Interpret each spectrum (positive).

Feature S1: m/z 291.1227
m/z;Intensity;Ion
67.0551;135;C5H7+
69.0707;333;C5H9+
79.0549;228;C6H7+
81.0706;194;C6H9+
91.0547;143;C7H7+
93.0704;135;C7H9+
97.0653;903;C6H9O+
105.0704;106;C8H9+
107.0496;195;C7H7O+
107.0859;120;C8H11+
149.0963;103;C10H13O+
159.0443;115;C10H7O2+
161.0235;325;C9H5O3+
163.0391;558;C9H7O3+
173.0235;653;
191.0338;202;C10H7O4+
215.0703;999;C13H11O3+
233.0808;189;C13H13O4+
241.0860;123;C15H13O3+
259.0964;279;
273.1852;123;
291.1235;120;C16H19O5+ (precursor)
Interpretation: Composition C16H19O5+; not identified further. Confidence 0.97. Energy setting: 27.5.

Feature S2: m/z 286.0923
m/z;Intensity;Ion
70.0018;22;
70.0660;56;C4H8N+
72.0817;60;C4H10N+
78.0346;27;
80.0502;23;
85.0292;39;
86.0970;23;
106.0292;123;C6H4NO+
116.0710;120;C5H10NO2+
124.0396;999;C6H6NO2+
143.1180;25;
250.0711;37;
268.0826;23;
286.0930;430;C12H16NO7+ (precursor)
Interpretation: Composition C12H16NO7+; not identified further. Confidence 1.00. Energy setting: 27.5.
Chance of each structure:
- Buchananine, O=C(OCC1OC(O)C(O)C(O)C1O)c1cccnc1 as [M+H]+: 25%
- O=CC(O)C(O)C(O)C(O)COC(=O)c1ccncc1 as [M+H]+: 6%
- O=CC(O)C(O)C(O)C(O)COC(=O)c1cccnc1 as [M+H]+: 5%
- N-Glucosylnicotinate, O=C(O)c1ccc[n+](C2OC(CO)C(O)C(O)C2O)c1 as [M]+: 3%
- other: 61%

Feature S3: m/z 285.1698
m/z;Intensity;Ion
55.0552;106;C4H7+
57.0344;109;C3H5O+
67.0551;185;C5H7+
79.0550;156;C6H7+
81.0342;999;C5H5O+
81.0706;169;C6H9+
83.0863;210;C6H11+
85.0292;150;C4H5O2+
91.0548;198;C7H7+
93.0704;97;C7H9+
95.0497;315;C6H7O+
105.0703;146;C8H9+
111.0809;123;C7H11O+
119.0858;121;C9H11+
129.0701;101;C10H9+
147.1169;141;C11H15+
157.1011;113;C12H13+
175.1120;151;C12H15O+
193.1225;647;C12H17O2+
211.1328;176;C12H19O3+
267.1594;171;C15H23O4+
285.1698;252;C15H25O5+ (precursor)
Interpretation: Likely formula C15H24O5 ([M+H]+, ion C15H25O5+). Likely class: Fatty Acyls. Confidence 0.73. Energy setting: 27.5.
Chance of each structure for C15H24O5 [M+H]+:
- O=C(CCCCCCCc1ccco1)OCC(O)CO (in silico): 11%
- CCC=CCC1C(=O)CCC1CC(=O)OCC(O)CO: 10%
- other: 79%

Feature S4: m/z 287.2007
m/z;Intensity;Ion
67.0551;321;C5H7+
69.0707;235;C5H9+
79.0550;260;C6H7+
81.0706;471;C6H9+
93.0705;309;C7H9+
95.0861;352;C7H11+
97.0653;244;C6H9O+
105.0704;455;C8H9+
107.0860;441;C8H11+
109.1016;334;C8H13+
119.0859;499;C9H11+
121.1016;312;C9H13+
131.0858;289;C10H11+
133.1015;350;C10H13+
145.1013;289;C11H13+
157.1012;292;C12H13+
159.1168;319;C12H15+
161.1324;325;C12H17+
173.1326;339;C13H17+
185.1327;250;C14H17+
269.1900;462;C19H25O+
287.2003;999;C19H27O2+ (precursor)
Interpretation: Composition C19H27O2+; not identified further. Confidence 1.00. Energy setting: 27.5.

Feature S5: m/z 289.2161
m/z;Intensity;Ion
55.0551;155;C4H7+
67.0551;190;C5H7+
69.0707;138;C5H9+
79.0550;182;C6H7+
81.0706;213;C6H9+
83.0862;82;C6H11+
91.0549;372;C7H7+
93.0706;156;C7H9+
95.0861;177;C7H11+
105.0704;563;C8H9+
107.0859;110;C8H11+
117.0703;122;C9H9+
119.0859;440;C9H11+
131.0858;134;C10H11+
133.1014;338;C10H13+
145.1013;159;C11H13+
147.1170;245;C11H15+
159.1171;158;C12H15+
161.1326;83;C12H17+
173.1326;94;C13H17+
257.1903;104;C18H25O+
289.2163;999;C19H29O2+ (precursor)
Interpretation: Composition C19H29O2+; not identified further. Confidence 1.00. Energy setting: 27.5.

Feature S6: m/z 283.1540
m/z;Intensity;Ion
55.0552;260;C4H7+
57.0344;184;C3H5O+
67.0551;242;C5H7+
79.0550;361;C6H7+
81.0706;310;C6H9+
83.0498;129;C5H7O+
83.0862;163;C6H11+
89.0605;125;C4H9O2+
91.0548;189;C7H7+
93.0705;498;C7H9+
95.0862;366;C7H11+
105.0704;150;C8H9+
107.0860;318;C8H11+
117.0703;137;C9H9+
119.0862;126;C9H11+
121.1015;183;C9H13+
135.1170;417;C10H15+
145.1013;345;C11H13+
163.1118;707;C11H15O+
181.1225;140;C11H17O2+
227.1279;999;C12H19O4+
283.1537;734;C15H23O5+ (precursor)
Interpretation: Likely formula C15H22O5 ([M+H]+, ion C15H23O5+). Confidence 0.81. Energy setting: 27.5.

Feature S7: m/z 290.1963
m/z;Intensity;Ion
55.0552;39;
62.0610;193;C2H8NO+
67.0552;46;C5H7+
70.0660;47;C4H8N+
72.0452;104;C3H6NO+
79.0550;44;C6H7+
81.0342;39;
81.0707;95;C6H9+
84.0451;63;C4H6NO+
88.0764;45;C4H10NO+
93.0705;50;C7H9+
95.0860;47;C7H11+
98.0605;46;C5H8NO+
100.0762;49;C5H10NO+
116.0709;47;C5H10NO2+
210.1491;284;C12H20NO2+
211.1330;118;C12H19O3+
228.1597;606;C12H22NO3+
244.1911;39;
246.1705;207;C12H24NO4+
254.1747;81;
272.1859;999;C14H26NO4+
Interpretation: Likely formula C14H27NO5 ([M+H]+, ion C14H28NO5+). Confidence 0.95. Energy setting: 27.5.

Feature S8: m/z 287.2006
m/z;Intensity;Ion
67.0550;276;C5H7+
79.0549;264;C6H7+
81.0706;387;C6H9+
93.0705;334;C7H9+
95.0498;224;C6H7O+
95.0860;334;C7H11+
97.0653;224;C6H9O+
105.0704;337;C8H9+
107.0859;426;C8H11+
109.1017;257;C8H13+
119.0858;388;C9H11+
121.1017;291;C9H13+
131.0858;326;C10H11+
133.1011;287;C10H13+
143.0855;218;C11H11+
145.1012;338;C11H13+
157.1012;230;C12H13+
159.1171;289;C12H15+
171.1168;278;C13H15+
173.1327;283;C13H17+
269.1902;461;C19H25O+
287.2007;999;C19H27O2+ (precursor)
Interpretation: Composition C19H27O2+; not identified further. Confidence 1.00. Energy setting: 27.5.

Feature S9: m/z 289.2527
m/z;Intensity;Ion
69.0707;232;C5H9+
81.0706;364;C6H9+
93.0704;238;C7H9+
95.0861;539;C7H11+
105.0703;189;C8H9+
107.0860;366;C8H11+
109.1016;414;C8H13+
119.0859;259;C9H11+
121.1015;332;C9H13+
123.1172;234;C9H15+
133.1014;184;C10H13+
135.1169;216;C10H15+
147.1171;185;C11H15+
149.1326;246;C11H17+
159.1171;188;C12H15+
161.1329;212;C12H17+
163.1485;295;C12H19+
175.1485;190;C13H19+
191.1795;326;C14H23+
215.1796;202;C16H23+
271.2421;632;C20H31+
289.2527;999;C20H33O+ (precursor)
Interpretation: Composition C20H33O+; not identified further. Confidence 1.00. Energy setting: 27.5.

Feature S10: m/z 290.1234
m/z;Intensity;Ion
57.0343;95;C3H5O+
60.0453;191;C2H6NO+
79.0549;137;C6H7+
81.0705;221;C6H9+
84.0451;208;C4H6NO+
85.0291;999;C4H5O2+
86.0970;332;C5H12N+
96.0814;469;C6H10N+
97.0653;204;C6H9O+
112.0759;79;C6H10NO+
124.0759;230;C7H10NO+
125.0600;563;C7H9O2+
131.0336;84;C5H7O4+
131.0817;311;
132.1020;165;C6H14NO2+
142.0864;827;C7H12NO2+
159.0767;339;
160.0970;450;C7H14NO3+
219.1340;84;
226.1075;328;C11H16NO4+
272.1133;964;C12H18NO6+
290.1247;77;C12H20NO7+ (precursor)
Interpretation: Likely formula C12H19NO7 ([M+H]+, ion C12H20NO7+). Confidence 0.84. Energy setting: 27.5.

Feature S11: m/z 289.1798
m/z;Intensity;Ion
55.0551;409;C4H7+
67.0551;195;C5H7+
69.0707;97;C5H9+
79.0549;263;C6H7+
81.0705;206;C6H9+
83.0862;160;C6H11+
91.0549;155;C7H7+
93.0705;138;C7H9+
97.1017;205;C7H13+
106.0867;110;
107.0854;170;C8H11+
115.0546;111;C9H7+
117.0702;611;C9H9+
119.0859;158;C9H11+
125.0964;152;C8H13O+
131.0856;94;C10H11+
143.0856;142;C11H11+
145.0649;665;C10H9O+
157.1016;99;C12H13+
253.1594;94;C18H21O+
271.1694;999;C18H23O2+
289.1802;225;C18H25O3+ (precursor)
Interpretation: Composition C18H25O3+; not identified further. Confidence 1.00. Energy setting: 27.5.

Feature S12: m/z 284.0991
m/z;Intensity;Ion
110.0353;23;
135.0303;62;C5H3N4O+
152.0568;999;C5H6N5O+
153.0408;40;C5H5N4O2+
Interpretation: Likely formula C10H13N5O5 ([M+H]+, ion C10H14N5O5+). Confidence 1.00. Energy setting: 27.5.
Chance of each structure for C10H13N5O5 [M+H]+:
- Guanosine, Nc1nc2c(ncn2C2OC(CO)C(O)C2O)c(=O)[nH]1: 43%
- other: 57%

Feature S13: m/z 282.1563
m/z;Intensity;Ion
71.0500;33;
81.0706;57;C6H9+
110.0355;27;
135.0303;81;C5H3N4O+
152.0569;999;C5H6N5O+
153.0409;85;C5H5N4O2+
250.1302;24;
265.1433;23;
282.1562;306;C12H20N5O3+ (precursor)
Interpretation: Likely formula C12H19N5O3 ([M+H]+, ion C12H20N5O3+). Likely class: Imidazopyrimidines. Confidence 0.99. Energy setting: 27.5.

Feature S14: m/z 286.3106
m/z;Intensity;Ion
57.0708;105;C4H9+
58.0661;19;C3H8N+
62.0609;60;C2H8NO+
71.0863;49;C5H11+
85.1019;13;
156.1748;11;
174.1853;36;C10H24NO+
212.2374;68;C14H30N+
230.2480;343;C14H32NO+
286.3105;999;C18H40NO+ (precursor)
Interpretation: Likely formula C18H39NO ([M+H]+, ion C18H40NO+). Confidence 0.91. Energy setting: 27.5.

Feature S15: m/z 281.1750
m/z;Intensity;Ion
55.0552;315;C4H7+
57.0344;282;C3H5O+
67.0551;777;C5H7+
69.0707;194;C5H9+
79.0550;999;C6H7+
81.0341;149;C5H5O+
81.0706;674;C6H9+
83.0499;356;C5H7O+
91.0549;665;C7H7+
93.0705;748;C7H9+
95.0498;268;C6H7O+
95.0861;434;C7H11+
105.0704;525;C8H9+
107.0859;237;C8H11+
119.0859;322;C9H11+
129.0701;213;C10H9+
133.1014;155;C10H13+
147.1171;422;C11H15+
161.1326;197;C12H17+
171.1171;328;C13H15+
207.1380;177;C13H19O2+
281.1747;732;C16H25O4+ (precursor)
Interpretation: Composition C16H25O4+; not identified further. Confidence 1.00. Energy setting: 27.5.

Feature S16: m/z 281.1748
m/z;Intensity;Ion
55.0551;323;C4H7+
57.0344;255;C3H5O+
67.0551;840;C5H7+
69.0708;140;C5H9+
79.0550;999;C6H7+
81.0343;163;C5H5O+
81.0706;600;C6H9+
83.0498;373;C5H7O+
91.0549;657;C7H7+
93.0705;735;C7H9+
95.0498;264;C6H7O+
95.0862;382;C7H11+
105.0704;485;C8H9+
107.0860;266;C8H11+
119.0858;289;C9H11+
129.0703;165;C10H9+
133.1016;153;C10H13+
147.1169;407;C11H15+
161.1326;198;C12H17+
171.1170;346;C13H15+
207.1384;192;C13H19O2+
281.1747;691;C16H25O4+ (precursor)
Interpretation: Composition C16H25O4+; not identified further. Confidence 1.00. Energy setting: 27.5.

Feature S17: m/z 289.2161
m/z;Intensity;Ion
55.0551;155;C4H7+
67.0551;190;C5H7+
69.0707;138;C5H9+
79.0550;182;C6H7+
81.0706;213;C6H9+
83.0862;82;C6H11+
91.0549;372;C7H7+
93.0706;156;C7H9+
95.0861;177;C7H11+
105.0704;563;C8H9+
107.0859;110;C8H11+
117.0703;122;C9H9+
119.0859;440;C9H11+
131.0858;134;C10H11+
133.1014;338;C10H13+
145.1013;159;C11H13+
147.1170;245;C11H15+
159.1171;158;C12H15+
161.1326;83;C12H17+
173.1326;94;C13H17+
257.1903;104;C18H25O+
289.2163;999;C19H29O2+ (precursor)
Interpretation: Composition C19H29O2+; not identified further. Confidence 1.00. Energy setting: 27.5.

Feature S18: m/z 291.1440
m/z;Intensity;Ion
55.0551;126;C4H7+
67.0551;476;C5H7+
69.0707;49;C5H9+
71.0499;52;C4H7O+
79.0550;102;C6H7+
81.0706;999;C6H9+
85.0655;78;C5H9O+
87.0084;197;C3H3O3+
91.0548;82;C7H7+
93.0704;62;C7H9+
95.0859;62;C7H11+
105.0703;107;C8H9+
107.0858;83;C8H11+
109.0653;78;C7H9O+
109.1015;81;C8H13+
123.1171;648;C9H15+
133.1014;194;C10H13+
141.1275;270;C9H17O+
151.1118;404;C10H15O+
159.1381;52;C9H19O2+
169.1227;99;C10H17O2+
187.1328;141;C10H19O3+
Interpretation: Likely formula C13H22O7 ([M+H]+, ion C13H23O7+). Confidence 0.99. Energy setting: 27.5.

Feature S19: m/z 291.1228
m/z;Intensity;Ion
55.0551;199;C4H7+
67.0551;237;C5H7+
69.0707;219;C5H9+
79.0550;308;C6H7+
81.0706;342;C6H9+
91.0548;204;C7H7+
93.0705;348;C7H9+
95.0861;221;C7H11+
97.0653;164;C6H9O+
105.0703;201;C8H9+
107.0495;268;C7H7O+
107.0860;381;C8H11+
109.1016;156;C8H13+
119.0859;198;C9H11+
121.1014;277;C9H13+
135.1170;287;C10H15+
149.0963;169;C10H13O+
167.1068;251;C10H15O2+
191.0340;999;C10H7O4+
233.0809;831;C13H13O4+
259.0966;570;C15H15O4+
273.1851;248;
Interpretation: Composition C16H19O5+; not identified further. Confidence 0.99. Energy setting: 27.5.

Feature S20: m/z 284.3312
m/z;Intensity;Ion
57.0708;56;C4H9+
58.0660;16;C3H8N+
60.0817;181;C3H10N+
85.1017;9;C6H13+
284.3313;999;C19H42N+ (precursor)
Interpretation: Likely formula C19H42N ([M]+, ion C19H42N+). Likely class: Organonitrogen compounds. Confidence 1.00. Energy setting: 27.5.
Chance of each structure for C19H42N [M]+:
- cetrimonium, CCCCCCCCCCCCCCCC[N+](C)(C)C: 18%
- other: 82%

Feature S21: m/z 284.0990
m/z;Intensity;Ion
70.0660;116;C4H8N+
85.0291;35;
135.0300;39;
136.0620;880;C5H6N5+
141.1024;33;
152.0568;999;C5H6N5O+
153.0410;57;C5H5N4O2+
169.0970;39;
213.1229;21;
266.0880;21;
284.0992;153;C10H14N5O5+ (precursor)
Interpretation: Composition C10H14N5O5+; not identified further. Confidence 0.99. Energy setting: 27.5.

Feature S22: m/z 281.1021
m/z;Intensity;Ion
91.0548;117;C7H7+
115.0544;57;C9H7+
117.0702;78;C9H9+
119.0495;63;C8H7O+
120.0814;64;
129.0701;140;C10H9+
131.0858;169;C10H11+
141.0699;60;C11H9+
144.0572;121;C10H8O+•
145.0651;108;C10H9O+
157.0651;107;C11H9O+
159.0807;188;C11H11O+
173.0597;108;C11H9O2+
185.0597;105;C12H9O2+
187.0756;94;C12H11O2+
203.0706;94;C12H11O3+
204.0785;185;C12H12O3+•
217.0858;109;C13H13O3+
231.0653;97;C13H11O4+
235.0600;67;C12H11O5+
245.0804;58;
263.0917;999;C14H15O5+
Interpretation: Likely formula C14H16O6 ([M+H]+, ion C14H17O6+). Confidence 0.95. Energy setting: 27.5.

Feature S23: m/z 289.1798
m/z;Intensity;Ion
55.0551;476;C4H7+
57.0344;180;
67.0551;288;C5H7+
79.0550;360;C6H7+
81.0706;289;C6H9+
83.0862;230;C6H11+
91.0548;429;C7H7+
93.0704;218;C7H9+
97.1017;270;C7H13+
105.0703;464;C8H9+
107.0859;207;C8H11+
117.0702;499;C9H9+
119.0858;460;C9H11+
125.0964;200;C8H13O+
131.0857;176;C10H11+
133.1014;252;C10H13+
145.0648;632;C10H9O+
145.1012;198;C11H13+
147.1168;183;C11H15+
159.0806;311;C11H11O+
271.1693;999;C18H23O2+
289.1794;778;C18H25O3+ (precursor)
Interpretation: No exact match. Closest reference: FA 18:2;O3 ([M+H-2H2O]+ 293.2111), shifted by -4.0313 (-H4). That gives C18H25O3+. The link is tentative. Energy setting: 27.5.

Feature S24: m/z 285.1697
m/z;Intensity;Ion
55.0552;212;C4H7+
57.0344;365;C3H5O+
67.0551;298;C5H7+
79.0550;301;C6H7+
81.0342;999;C5H5O+
81.0706;363;C6H9+
83.0498;185;C5H7O+
83.0862;295;C6H11+
85.0291;565;C4H5O2+
91.0549;400;C7H7+
93.0705;210;C7H9+
95.0497;341;C6H7O+
105.0703;285;C8H9+
111.0808;202;C7H11O+
119.0858;237;C9H11+
131.0857;147;C10H11+
147.1170;201;C11H15+
157.1013;186;C12H13+
175.1119;235;C12H15O+
193.1225;927;C12H17O2+
211.1331;545;C12H19O3+
285.1697;980;C15H25O5+ (precursor)
Interpretation: Likely formula C15H24O5 ([M+H]+, ion C15H25O5+). Likely class: Fatty Acyls. Confidence 0.73. Energy setting: 27.5.
Chance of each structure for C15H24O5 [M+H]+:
- O=C(CCCCCCCc1ccco1)OCC(O)CO (in silico): 11%
- CCC=CCC1C(=O)CCC1CC(=O)OCC(O)CO: 10%
- other: 79%

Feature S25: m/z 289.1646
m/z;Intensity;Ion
81.0706;389;C6H9+
93.0705;605;C7H9+
95.0861;386;C7H11+
97.0654;266;C6H9O+
99.0447;231;C5H7O2+
105.0704;311;C8H9+
107.0859;255;C8H11+
109.0653;282;C7H9O+
111.0808;221;C7H11O+
121.0651;759;C8H9O+
133.1013;208;C10H13+
147.1169;460;C11H15+
169.1223;203;C10H17O2+
175.1120;351;C12H15O+
189.1274;226;C13H17O+
193.1227;314;C12H17O2+
199.1120;249;C14H15O+
207.1380;186;C13H19O2+
211.1331;296;C12H19O3+
217.1226;887;C14H17O2+
235.1331;999;C14H19O3+
253.1438;690;C14H21O4+
Interpretation: Likely formula C14H24O6 ([M+H]+, ion C14H25O6+). Confidence 0.99. Energy setting: 27.5.
Chance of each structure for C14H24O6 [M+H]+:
- 3,10-dihydroxy-4,9-dimethyldodec-6-enedioic acid, CC(CC=CCC(C)C(O)CC(=O)O)C(O)CC(=O)O: 30%
- other: 70%

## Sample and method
Organism listed for the study: Canna indica
MS platform: Q Exactive
Dataset: Reference metabolome of Canna indica, several tissues, redundant spectra removed
